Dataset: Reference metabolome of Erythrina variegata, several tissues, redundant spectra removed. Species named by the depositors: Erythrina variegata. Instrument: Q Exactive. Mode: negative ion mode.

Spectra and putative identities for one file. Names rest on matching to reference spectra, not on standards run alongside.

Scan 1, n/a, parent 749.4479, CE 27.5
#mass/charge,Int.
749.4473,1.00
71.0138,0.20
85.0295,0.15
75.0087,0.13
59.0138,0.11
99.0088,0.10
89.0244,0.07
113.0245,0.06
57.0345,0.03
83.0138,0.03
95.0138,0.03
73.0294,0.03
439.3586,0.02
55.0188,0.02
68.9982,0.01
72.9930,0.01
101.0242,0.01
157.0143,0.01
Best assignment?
Ion C41H65O12-, likely [M-H]- of C41H66O12; structure open.
Peak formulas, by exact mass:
55.0188 = C3H3O-
57.0345 = C3H5O-
59.0138 = C2H3O2-
68.9982 = C3HO2-
71.0138 = C3H3O2-
72.9930 = C2HO3-
73.0294 = C3H5O2-
75.0087 = C2H3O3-
83.0138 = C4H3O2-
85.0295 = C4H5O2-
89.0244 = C3H5O3-
95.0138 = C5H3O2-
99.0088 = C4H3O3-
101.0242 = C4H5O3-
113.0245 = C5H5O3-
157.0143 = C6H5O5-
439.3586 = C30H47O2-
749.4473 = precursor

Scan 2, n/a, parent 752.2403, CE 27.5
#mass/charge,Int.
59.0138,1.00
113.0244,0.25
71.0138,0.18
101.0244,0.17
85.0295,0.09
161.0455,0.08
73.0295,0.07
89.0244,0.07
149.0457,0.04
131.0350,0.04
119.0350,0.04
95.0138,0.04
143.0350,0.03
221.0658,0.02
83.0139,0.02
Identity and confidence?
Level 4: C34H43NO18 | [M-H]-.
Peak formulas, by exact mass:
59.0138 = C2H3O2-
71.0138 = C3H3O2-
73.0295 = C3H5O2-
85.0295 = C4H5O2-
89.0244 = C3H5O3-
101.0244 = C4H5O3-
113.0244 = C5H5O3-
119.0350 = C4H7O4-
131.0350 = C5H7O4-
149.0457 = C5H9O5-
161.0455 = C6H9O5-

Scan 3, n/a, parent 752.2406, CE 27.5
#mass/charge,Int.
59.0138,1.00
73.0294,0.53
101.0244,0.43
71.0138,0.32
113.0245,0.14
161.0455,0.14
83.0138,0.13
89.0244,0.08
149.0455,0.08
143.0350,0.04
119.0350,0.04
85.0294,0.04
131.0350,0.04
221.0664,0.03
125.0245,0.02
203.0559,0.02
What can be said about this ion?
Ion C34H42NO18-; neutral C34H43NO18, RDBE 14; structure open.
Peak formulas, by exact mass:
59.0138 = C2H3O2-
71.0138 = C3H3O2-
73.0294 = C3H5O2-
83.0138 = C4H3O2-
85.0294 = C4H5O2-
89.0244 = C3H5O3-
101.0244 = C4H5O3-
113.0245 = C5H5O3-
119.0350 = C4H7O4-
143.0350 = C6H7O4-
149.0455 = C5H9O5-
161.0455 = C6H9O5-

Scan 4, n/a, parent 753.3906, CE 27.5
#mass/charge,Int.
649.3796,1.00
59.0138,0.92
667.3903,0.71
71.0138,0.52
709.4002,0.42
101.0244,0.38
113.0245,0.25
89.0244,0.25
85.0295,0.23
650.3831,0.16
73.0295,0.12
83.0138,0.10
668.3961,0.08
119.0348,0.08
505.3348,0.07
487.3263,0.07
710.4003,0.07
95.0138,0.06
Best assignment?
Ion C35H61O17-, likely [M-H]- of C35H62O17; structure open.
Peak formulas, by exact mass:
59.0138 = C2H3O2-
71.0138 = C3H3O2-
73.0295 = C3H5O2-
83.0138 = C4H3O2-
85.0295 = C4H5O2-
89.0244 = C3H5O3-
95.0138 = C5H3O2-
101.0244 = C4H5O3-
113.0245 = C5H5O3-
119.0348 = C4H7O4-
487.3263 = C26H47O8-
649.3796 = C32H57O13-
667.3903 = C32H59O14- (loss of C3H2O3)
709.4002 = C34H61O15- (loss of CO2)

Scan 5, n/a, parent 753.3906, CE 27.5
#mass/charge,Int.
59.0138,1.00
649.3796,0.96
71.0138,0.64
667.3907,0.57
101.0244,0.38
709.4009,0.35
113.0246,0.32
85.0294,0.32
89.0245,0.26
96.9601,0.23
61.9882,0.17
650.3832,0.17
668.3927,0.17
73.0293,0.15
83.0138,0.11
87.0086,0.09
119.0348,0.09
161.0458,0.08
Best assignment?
Ion formula C35H61O17-; adduct and structure open.
Peak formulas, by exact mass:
59.0138 = C2H3O2-
71.0138 = C3H3O2-
73.0293 = C3H5O2-
83.0138 = C4H3O2-
85.0294 = C4H5O2-
87.0086 = C3H3O3-
89.0245 = C3H5O3-
101.0244 = C4H5O3-
113.0246 = C5H5O3-
119.0348 = C4H7O4-
161.0458 = C6H9O5-
649.3796 = C32H57O13-
667.3907 = C32H59O14- (loss of C3H2O3)
709.4009 = C34H61O15- (loss of CO2)

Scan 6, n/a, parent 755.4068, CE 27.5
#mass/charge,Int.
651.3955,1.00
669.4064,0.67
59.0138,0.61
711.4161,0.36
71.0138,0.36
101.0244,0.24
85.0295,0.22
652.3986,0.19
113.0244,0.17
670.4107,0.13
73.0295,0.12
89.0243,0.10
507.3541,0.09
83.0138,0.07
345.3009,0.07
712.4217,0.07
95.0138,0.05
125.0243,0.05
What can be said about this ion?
Ion C35H63O17-, likely [M-H]- of C35H64O17; structure open.
Peak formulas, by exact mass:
59.0138 = C2H3O2-
71.0138 = C3H3O2-
73.0295 = C3H5O2-
83.0138 = C4H3O2-
85.0295 = C4H5O2-
89.0243 = C3H5O3-
95.0138 = C5H3O2-
101.0244 = C4H5O3-
113.0244 = C5H5O3-
125.0243 = C6H5O3-
345.3009 = C20H41O4-
507.3541 = C26H51O9-
651.3955 = C32H59O13-
669.4064 = C32H61O14- (loss of C3H2O3)
711.4161 = C34H63O15- (loss of CO2)

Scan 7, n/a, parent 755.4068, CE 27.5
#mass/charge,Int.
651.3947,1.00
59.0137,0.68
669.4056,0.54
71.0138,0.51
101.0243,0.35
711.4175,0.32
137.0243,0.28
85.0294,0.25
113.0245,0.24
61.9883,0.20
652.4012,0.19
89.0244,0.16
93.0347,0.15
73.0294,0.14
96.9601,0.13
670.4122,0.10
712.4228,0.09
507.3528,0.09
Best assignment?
Ion formula C35H63O17-; adduct and structure open.
Peak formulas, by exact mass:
59.0137 = C2H3O2-
71.0138 = C3H3O2-
73.0294 = C3H5O2-
85.0294 = C4H5O2-
89.0244 = C3H5O3-
93.0347 = C6H5O-
101.0243 = C4H5O3-
113.0245 = C5H5O3-
137.0243 = C7H5O3-
507.3528 = C26H51O9-
651.3947 = C32H59O13-
669.4056 = C32H61O14- (loss of C3H2O3)
711.4175 = C34H63O15- (loss of CO2)

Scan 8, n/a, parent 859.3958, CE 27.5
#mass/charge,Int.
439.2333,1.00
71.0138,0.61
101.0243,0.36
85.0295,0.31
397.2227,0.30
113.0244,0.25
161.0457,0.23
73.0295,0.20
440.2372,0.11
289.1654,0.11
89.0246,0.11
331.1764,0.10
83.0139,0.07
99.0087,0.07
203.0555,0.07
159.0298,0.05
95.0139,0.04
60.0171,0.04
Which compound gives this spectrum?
Ion formula C41H63O19-; adduct and structure open.
Peak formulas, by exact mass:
71.0138 = C3H3O2-
73.0295 = C3H5O2-
83.0139 = C4H3O2-
85.0295 = C4H5O2-
89.0246 = C3H5O3-
95.0139 = C5H3O2-
99.0087 = C4H3O3-
101.0243 = C4H5O3-
113.0244 = C5H5O3-
159.0298 = C6H7O5-
161.0457 = C6H9O5-
203.0555 = C8H11O6-
289.1654 = C14H25O6-
331.1764 = C16H27O7-
397.2227 = C21H33O7-
439.2333 = C23H35O8-

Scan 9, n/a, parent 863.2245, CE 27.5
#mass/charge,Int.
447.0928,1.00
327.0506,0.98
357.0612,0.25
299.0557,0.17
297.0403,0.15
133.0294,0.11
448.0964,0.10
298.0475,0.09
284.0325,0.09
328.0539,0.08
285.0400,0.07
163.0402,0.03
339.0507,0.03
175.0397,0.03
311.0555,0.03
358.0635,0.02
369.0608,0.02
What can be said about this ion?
Ion formula C39H43O22-; adduct and structure open. Likely class: Flavonoids.
Peak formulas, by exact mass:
133.0294 = C8H5O2-
285.0400 = C15H9O6-
297.0403 = C16H9O6-
299.0557 = C16H11O6-
327.0506 = C17H11O7-
357.0612 = C18H13O8-
447.0928 = C21H19O11-

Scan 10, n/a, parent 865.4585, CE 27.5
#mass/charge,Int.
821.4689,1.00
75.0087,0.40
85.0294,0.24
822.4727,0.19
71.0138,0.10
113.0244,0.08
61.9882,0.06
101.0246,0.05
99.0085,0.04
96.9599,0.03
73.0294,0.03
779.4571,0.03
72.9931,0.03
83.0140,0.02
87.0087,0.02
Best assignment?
Ion C45H69O16-, likely [M-H]- of C45H70O16; structure open.
Peak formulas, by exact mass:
71.0138 = C3H3O2-
75.0087 = C2H3O3-
85.0294 = C4H5O2-
101.0246 = C4H5O3-
113.0244 = C5H5O3-
821.4689 = C44H69O14- (loss of CO2)

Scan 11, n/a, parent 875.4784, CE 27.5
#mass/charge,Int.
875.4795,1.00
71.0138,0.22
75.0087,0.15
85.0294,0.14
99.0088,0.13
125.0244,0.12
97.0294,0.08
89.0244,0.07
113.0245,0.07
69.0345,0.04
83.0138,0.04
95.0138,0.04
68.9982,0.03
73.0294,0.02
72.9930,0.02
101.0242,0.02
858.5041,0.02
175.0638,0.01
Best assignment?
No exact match. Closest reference: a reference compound, CC1OC(OC2C(O)C(C(=O)O)OC(OC3CCC4(C)C(CCC5(C)C4C=CC4=C6CC(C)(C)CC(O)C6(C)CCC45C)C3(C)C)C2OC2OCC(O)C(O)C2O)C(O)C(O)C1O ([M-H]- 893.4904), shifted by -18.0106 (-H2O). (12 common, 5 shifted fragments) That gives C47H71O15-. Suggests water lost: an anhydro form, or an in-source dehydration ion of the same compound. Treat the relationship as a lead only.
Peak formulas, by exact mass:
68.9982 = C3HO2-
69.0345 = C4H5O-
71.0138 = C3H3O2-
72.9930 = C2HO3-
73.0294 = C3H5O2-
75.0087 = C2H3O3-
83.0138 = C4H3O2-
85.0294 = C4H5O2-
89.0244 = C3H5O3-
95.0138 = C5H3O2-
97.0294 = C5H5O2-
99.0088 = C4H3O3-
101.0242 = C4H5O3-
113.0245 = C5H5O3-
125.0244 = C6H5O3-
875.4795 = precursor

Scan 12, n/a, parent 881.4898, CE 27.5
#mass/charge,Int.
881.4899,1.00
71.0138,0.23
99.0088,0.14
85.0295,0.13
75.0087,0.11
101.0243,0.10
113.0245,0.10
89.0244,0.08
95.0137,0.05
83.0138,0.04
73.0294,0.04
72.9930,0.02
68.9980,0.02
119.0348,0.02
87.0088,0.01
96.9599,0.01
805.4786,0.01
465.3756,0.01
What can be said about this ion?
Ion C46H73O16-, likely [M-H]- of C46H74O16; structure open.
Peak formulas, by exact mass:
68.9980 = C3HO2-
71.0138 = C3H3O2-
72.9930 = C2HO3-
73.0294 = C3H5O2-
75.0087 = C2H3O3-
83.0138 = C4H3O2-
85.0295 = C4H5O2-
87.0088 = C3H3O3-
89.0244 = C3H5O3-
95.0137 = C5H3O2-
99.0088 = C4H3O3-
101.0243 = C4H5O3-
113.0245 = C5H5O3-
119.0348 = C4H7O4-
465.3756 = C32H49O2-
805.4786 = C44H69O13- (loss of C2H4O3)
881.4899 = precursor

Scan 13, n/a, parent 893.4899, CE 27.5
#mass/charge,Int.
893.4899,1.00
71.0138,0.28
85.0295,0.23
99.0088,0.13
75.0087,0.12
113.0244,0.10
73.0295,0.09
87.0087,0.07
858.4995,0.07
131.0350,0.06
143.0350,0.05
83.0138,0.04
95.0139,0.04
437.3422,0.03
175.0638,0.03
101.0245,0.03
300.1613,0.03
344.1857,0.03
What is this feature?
Ion C47H73O16-, likely [M-H]- of C47H74O16; structure open.
Ranked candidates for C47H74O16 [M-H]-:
CC1OC(OC2C(OC3C(OC4CCC5(C)C(CCC6(C)C5CC=C5C7CC(C)(C)CC(=O)C7(C)CCC56C)C4(C)C)OC(C(=O)O)C(O)C3O)OCC(O)C2O)C(O)C(O)C1O, p=0.17
CC1OC(OC2C(O)C(C(=O)O)OC(OC3CCC4(C)C(CCC5(C)C4C=CC4=C6CC(C)(C)CC(O)C6(C)CCC45C)C3(C)C)C2OC2OCC(O)C(O)C2O)C(O)C(O)C1O, p=0.11
something else, p=0.72
Peak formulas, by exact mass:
71.0138 = C3H3O2-
73.0295 = C3H5O2-
75.0087 = C2H3O3-
83.0138 = C4H3O2-
85.0295 = C4H5O2-
87.0087 = C3H3O3-
95.0139 = C5H3O2-
99.0088 = C4H3O3-
101.0245 = C4H5O3-
113.0244 = C5H5O3-
131.0350 = C5H7O4-
143.0350 = C6H7O4-
344.1857 = C17H28O7-•
437.3422 = C30H45O2-
893.4899 = precursor

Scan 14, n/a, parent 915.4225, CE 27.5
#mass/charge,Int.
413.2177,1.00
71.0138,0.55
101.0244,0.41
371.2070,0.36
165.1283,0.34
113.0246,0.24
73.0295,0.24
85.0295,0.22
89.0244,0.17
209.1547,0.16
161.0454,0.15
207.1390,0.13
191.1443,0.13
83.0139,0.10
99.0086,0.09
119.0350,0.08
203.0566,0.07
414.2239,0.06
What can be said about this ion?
Ion formula C44H67O20-; adduct and structure open.
Peak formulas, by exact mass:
71.0138 = C3H3O2-
73.0295 = C3H5O2-
83.0139 = C4H3O2-
85.0295 = C4H5O2-
89.0244 = C3H5O3-
99.0086 = C4H3O3-
101.0244 = C4H5O3-
113.0246 = C5H5O3-
119.0350 = C4H7O4-
161.0454 = C6H9O5-
165.1283 = C11H17O-
191.1443 = C13H19O-
203.0566 = C8H11O6-
207.1390 = C13H19O2-
209.1547 = C13H21O2-
371.2070 = C19H31O7-
413.2177 = C21H33O8-

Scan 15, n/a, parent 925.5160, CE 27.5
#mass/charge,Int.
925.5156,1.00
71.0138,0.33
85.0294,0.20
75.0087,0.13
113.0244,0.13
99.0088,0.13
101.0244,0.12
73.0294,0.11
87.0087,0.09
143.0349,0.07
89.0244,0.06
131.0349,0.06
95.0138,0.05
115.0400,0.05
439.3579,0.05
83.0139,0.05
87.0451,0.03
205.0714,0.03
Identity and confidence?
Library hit: CC1OC(OC2C(OC3C(OC4CCC5(C)C(CCC6(C)C5CC=C5C7CC(C)(C)CC(O)C7(C)CCC56C)C4(C)C)OC(C(=O)O)C(O)C3O)OC(CO)C(O)C2O)C(O)C(O)C1O; C48H78O17; [M-H]-. Regioisomers cannot be ruled out by MS2. Compound class: Lipids and lipid-like molecules / Prenol lipids.
Peak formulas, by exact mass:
71.0138 = C3H3O2-
73.0294 = C3H5O2-
75.0087 = C2H3O3-
83.0139 = C4H3O2-
85.0294 = C4H5O2-
87.0087 = C3H3O3-
87.0451 = C4H7O2-
89.0244 = C3H5O3-
95.0138 = C5H3O2-
99.0088 = C4H3O3-
101.0244 = C4H5O3-
113.0244 = C5H5O3-
115.0400 = C5H7O3-
131.0349 = C5H7O4-
143.0349 = C6H7O4-
205.0714 = C8H13O6-
439.3579 = C30H47O2-
925.5156 = precursor

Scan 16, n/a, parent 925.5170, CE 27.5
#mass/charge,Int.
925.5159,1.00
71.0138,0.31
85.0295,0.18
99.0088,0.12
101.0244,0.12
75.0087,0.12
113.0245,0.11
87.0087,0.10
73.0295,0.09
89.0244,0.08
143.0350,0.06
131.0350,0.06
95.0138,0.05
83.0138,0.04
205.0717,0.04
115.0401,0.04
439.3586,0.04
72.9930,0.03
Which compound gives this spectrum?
[M-H]- of C48H78O17; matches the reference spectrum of CC1OC(OC2C(OC3C(OC4CCC5(C)C(CCC6(C)C5CC=C5C7CC(C)(C)CC(O)C7(C)CCC56C)C4(C)C)OC(C(=O)O)C(O)C3O)OC(CO)C(O)C2O)C(O)C(O)C1O. Stereochemistry is not determined. Class: Prenol lipids.
Peak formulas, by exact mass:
71.0138 = C3H3O2-
72.9930 = C2HO3-
73.0295 = C3H5O2-
75.0087 = C2H3O3-
83.0138 = C4H3O2-
85.0295 = C4H5O2-
87.0087 = C3H3O3-
89.0244 = C3H5O3-
95.0138 = C5H3O2-
99.0088 = C4H3O3-
101.0244 = C4H5O3-
113.0245 = C5H5O3-
115.0401 = C5H7O3-
131.0350 = C5H7O4-
143.0350 = C6H7O4-
205.0717 = C8H13O6-
439.3586 = C30H47O2-
925.5159 = precursor

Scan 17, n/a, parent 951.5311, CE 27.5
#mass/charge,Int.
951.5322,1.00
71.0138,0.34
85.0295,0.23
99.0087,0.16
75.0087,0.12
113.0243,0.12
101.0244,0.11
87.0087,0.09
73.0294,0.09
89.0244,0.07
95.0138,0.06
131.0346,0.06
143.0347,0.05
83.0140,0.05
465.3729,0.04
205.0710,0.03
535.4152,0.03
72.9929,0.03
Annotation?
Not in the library, but it fragments like a known compound (CC1OC(OC2C(OC3C(OC4CCC5(C)C(CCC6(C)C5CC=C5C7CC(C)(C)CC(O)C7(C)CCC56C)C4(C)C)OC(C(=O)O)C(O)C3O)OC(CO)C(O)C2O)C(O)C(O)C1O) offset by +26.0157 = +C2H2. (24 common, 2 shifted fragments) Formula C50H80O17, [M-H]-. Most simply C2H2 more (two carbons and a double bond), position undetermined.
Peak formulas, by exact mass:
71.0138 = C3H3O2-
72.9929 = C2HO3-
73.0294 = C3H5O2-
75.0087 = C2H3O3-
83.0140 = C4H3O2-
85.0295 = C4H5O2-
87.0087 = C3H3O3-
89.0244 = C3H5O3-
95.0138 = C5H3O2-
99.0087 = C4H3O3-
101.0244 = C4H5O3-
113.0243 = C5H5O3-
131.0346 = C5H7O4-
143.0347 = C6H7O4-
465.3729 = C32H49O2-
535.4152 = C36H55O3-
951.5322 = precursor

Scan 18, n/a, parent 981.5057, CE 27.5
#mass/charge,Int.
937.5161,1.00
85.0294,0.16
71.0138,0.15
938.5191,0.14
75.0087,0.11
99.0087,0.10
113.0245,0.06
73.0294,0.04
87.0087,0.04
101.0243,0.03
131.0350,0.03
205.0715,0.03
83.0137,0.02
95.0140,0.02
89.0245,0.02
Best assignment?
Ion C50H77O19-, likely [M-H]- of C50H78O19; structure open.
Peak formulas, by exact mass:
71.0138 = C3H3O2-
73.0294 = C3H5O2-
75.0087 = C2H3O3-
85.0294 = C4H5O2-
99.0087 = C4H3O3-
113.0245 = C5H5O3-
937.5161 = C49H77O17- (loss of CO2)

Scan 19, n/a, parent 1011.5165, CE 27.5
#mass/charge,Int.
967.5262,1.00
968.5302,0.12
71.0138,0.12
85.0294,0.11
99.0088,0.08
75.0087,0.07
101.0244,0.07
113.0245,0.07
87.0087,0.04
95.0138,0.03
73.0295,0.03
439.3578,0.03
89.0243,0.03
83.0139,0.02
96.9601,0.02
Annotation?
Ion C51H79O20-, likely [M-H]- of C51H80O20; structure open. Likely class: Prenol lipids.
Peak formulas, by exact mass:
71.0138 = C3H3O2-
75.0087 = C2H3O3-
85.0294 = C4H5O2-
99.0088 = C4H3O3-
101.0244 = C4H5O3-
113.0245 = C5H5O3-
967.5262 = C50H79O18- (loss of CO2)

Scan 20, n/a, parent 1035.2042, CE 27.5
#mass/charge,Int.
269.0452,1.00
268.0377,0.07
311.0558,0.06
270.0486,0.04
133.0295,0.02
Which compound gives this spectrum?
Ion formula C48H43O26-; adduct and structure open. Likely class: Isoflavonoids.
Ranked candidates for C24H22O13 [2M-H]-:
Malonylgenistin, O=C(O)CC(=O)OCC1OC(Oc2cc(O)c3c(=O)c(-c4ccc(O)cc4)coc3c2)C(O)C(O)C1O, p=0.30
something else, p=0.70
Peak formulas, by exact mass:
269.0452 = C15H9O5-
311.0558 = C17H11O6-

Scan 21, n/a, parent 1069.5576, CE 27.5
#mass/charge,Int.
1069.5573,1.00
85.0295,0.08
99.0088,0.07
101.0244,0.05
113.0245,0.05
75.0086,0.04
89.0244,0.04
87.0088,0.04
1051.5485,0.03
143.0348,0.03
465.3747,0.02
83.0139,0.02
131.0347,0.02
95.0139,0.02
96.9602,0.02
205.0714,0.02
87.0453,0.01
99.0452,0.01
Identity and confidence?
Ion C54H85O21-, likely [M-H]- of C54H86O21; structure open.
Peak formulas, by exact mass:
75.0086 = C2H3O3-
83.0139 = C4H3O2-
85.0295 = C4H5O2-
87.0088 = C3H3O3-
87.0453 = C4H7O2-
89.0244 = C3H5O3-
95.0139 = C5H3O2-
99.0088 = C4H3O3-
99.0452 = C5H7O2-
101.0244 = C4H5O3-
113.0245 = C5H5O3-
131.0347 = C5H7O4-
143.0348 = C6H7O4-
205.0714 = C8H13O6-
465.3747 = C32H49O2-
1051.5485 = C54H83O20- (loss of H2O)
1069.5573 = precursor

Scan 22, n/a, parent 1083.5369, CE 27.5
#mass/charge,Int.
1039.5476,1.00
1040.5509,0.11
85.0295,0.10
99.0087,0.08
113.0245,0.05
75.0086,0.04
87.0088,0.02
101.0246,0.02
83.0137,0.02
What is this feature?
Level 3: related to the [M-H]- ion of 3-(4'O-Malonyl)Rha(1-2)Gal(1-2)GluA-Soyasaponenol B( NMR), CC1OC(OC2C(OC3C(OC4CCC5(C)C(CCC6(C)C5CC=C5C7CC(C)(C)CC(O)C7(C)CCC56C)C4(C)CO)OC(C(=O)O)C(O)C3O)OC(CO)C(O)C2O)C(O)C(O)C1OC(=O)CC(=O)O, with +C3H4O (+56.0262 Da). 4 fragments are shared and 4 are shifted. Formula C54H84O22, [M-H]-. The formula is firmer than the structure.
Peak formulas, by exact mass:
99.0087 = C4H3O3-
101.0246 = C4H5O3-
113.0245 = C5H5O3-
1039.5476 = C53H83O20- (loss of CO2)
